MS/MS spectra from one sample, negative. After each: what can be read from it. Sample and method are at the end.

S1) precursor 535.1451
1. 59.0138 / 28
2. 109.0295 / 283 <C6H5O2->
3. 121.0296 / 169 <C7H5O2->
4. 135.0453 / 32
5. 159.0451 / 26
6. 161.0605 / 40 <C10H9O2->
7. 175.0400 / 20
8. 187.0401 / 127 <C11H7O3->
9. 219.0662 / 82 <C12H11O4->
10. 225.0557 / 31
11. 226.0634 / 91
12. 241.0509 / 27
13. 242.0584 / 121 <C14H10O4-•>
14. 243.0661 / 1000 <C14H11O4->
15. 255.0657 / 24
16. 269.0812 / 25
17. 297.0767 / 167 <C17H13O5->
18. 329.1029 / 558 <C18H17O6->
19. 330.1075 / 20
Interpretation: Ion C25H27O13-, likely [M-H]- of C25H28O13; structure open. Estimated probability 0.98. Energy setting: 27.5.

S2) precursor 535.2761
1. 57.0345 / 828 <C3H5O->
2. 59.0138 / 1000 <C2H3O2->
3. 61.9882 / 27
4. 71.0138 / 187 <C3H3O2->
5. 73.0294 / 65 <C3H5O2->
6. 81.0345 / 21
7. 83.0139 / 42 <C4H3O2->
8. 85.0296 / 99 <C4H5O2->
9. 89.0244 / 65 <C3H5O3->
10. 99.0087 / 22
11. 99.0452 / 960 <C5H7O2->
12. 101.0245 / 327 <C4H5O3->
13. 113.0244 / 92 <C5H5O3->
14. 119.0351 / 23
15. 125.0245 / 309 <C6H5O3->
16. 143.0350 / 33
17. 161.0454 / 34
18. 189.0701 / 23
19. 229.1807 / 22
20. 373.2226 / 175 <C19H33O7->
21. 391.2337 / 278 <C19H35O8->
22. 433.2447 / 65 <C21H37O9->
23. 491.2007 / 24
Interpretation: Ion C25H43O12-, likely [M-H]- of C25H44O12; structure open. Estimated probability 0.98. Energy setting: 27.5.

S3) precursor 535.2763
1. 57.0345 / 734 <C3H5O->
2. 59.0138 / 1000 <C2H3O2->
3. 61.9883 / 118
4. 71.0138 / 248 <C3H3O2->
5. 73.0295 / 95 <C3H5O2->
6. 75.0086 / 35
7. 82.9540 / 54
8. 83.0138 / 51 <C4H3O2->
9. 85.0295 / 130 <C4H5O2->
10. 87.0088 / 25
11. 89.0245 / 168 <C3H5O3->
12. 96.9601 / 44
13. 99.0085 / 31
14. 99.0452 / 714 <C5H7O2->
15. 101.0245 / 355 <C4H5O3->
16. 113.0245 / 98 <C5H5O3->
17. 116.9284 / 22
18. 119.0346 / 52 <C4H7O4->
19. 125.0245 / 237 <C6H5O3->
20. 129.1034 / 82
21. 143.0351 / 49 <C6H7O4->
22. 161.0456 / 56 <C6H9O5->
23. 189.0668 / 64
24. 259.0115 / 20
25. 355.2484 / 23
26. 373.1726 / 25
27. 373.2192 / 145
28. 373.2599 / 51 <C20H37O6->
29. 391.2337 / 286 <C19H35O8->
30. 433.2437 / 63 <C21H37O9->
31. 491.2744 / 20
Interpretation: The ion is C25H43O12-. Estimated probability 0.98. Energy setting: 27.5.

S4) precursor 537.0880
1. 57.0344 / 30
2. 59.0138 / 165 <C2H3O2->
3. 60.9930 / 144 <CHO3->
4. 61.9883 / 73
5. 71.0138 / 78 <C3H3O2->
6. 73.0295 / 34
7. 82.9543 / 27
8. 84.9511 / 38
9. 85.0295 / 44 <C4H5O2->
10. 87.0088 / 26
11. 88.9880 / 913 <C2HO4->
12. 89.0244 / 51 <C3H5O3->
13. 99.0451 / 29
14. 101.0243 / 68 <C4H5O3->
15. 113.0247 / 35
16. 116.9283 / 23
17. 125.0243 / 21
18. 128.0356 / 22
19. 133.0298 / 27
20. 151.0037 / 29
21. 161.0452 / 25
22. 283.0609 / 24
23. 284.0327 / 346 <C15H8O6-•>
24. 285.0405 / 813 <C15H9O6->
25. 286.0435 / 25
26. 311.0556 / 35
27. 331.1296 / 34
28. 431.0995 / 43 <C21H19O10->
29. 447.0932 / 1000 <C21H19O11- (C2H2O4 lost)>
30. 448.0949 / 24
Interpretation: Ion formula probably C23H21O15-. Estimated probability 0.83. Energy setting: 27.5.

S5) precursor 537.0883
1. 59.0137 / 81 <C2H3O2->
2. 60.9930 / 124 <CHO3->
3. 61.9882 / 25
4. 71.0138 / 58 <C3H3O2->
5. 85.0293 / 23
6. 88.9880 / 742 <C2HO4->
7. 89.0246 / 42 <C3H5O3->
8. 101.0245 / 46 <C4H5O3->
9. 113.0358 / 20
10. 133.0294 / 91 <C8H5O2->
11. 149.0247 / 21
12. 165.0196 / 22
13. 175.0399 / 20
14. 191.0350 / 27
15. 284.0328 / 99
16. 285.0397 / 69
17. 297.0402 / 164 <C16H9O6->
18. 298.0482 / 81
19. 299.0559 / 143 <C16H11O6->
20. 311.0556 / 20
21. 327.0509 / 1000 <C17H11O7->
22. 328.0540 / 24
23. 339.0514 / 23
24. 357.0613 / 311 <C18H13O8->
25. 369.0613 / 38
26. 447.0933 / 926 <C21H19O11- (C2H2O4 lost)>
27. 448.0971 / 30
Interpretation: The ion is C23H21O15-. Estimated probability 0.99. Energy setting: 27.5.

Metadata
Study organism: Pinellia ternata
Instrument: Q Exactive
Title: Reference metabolome of Pinellia ternata, several tissues, redundant spectra removed
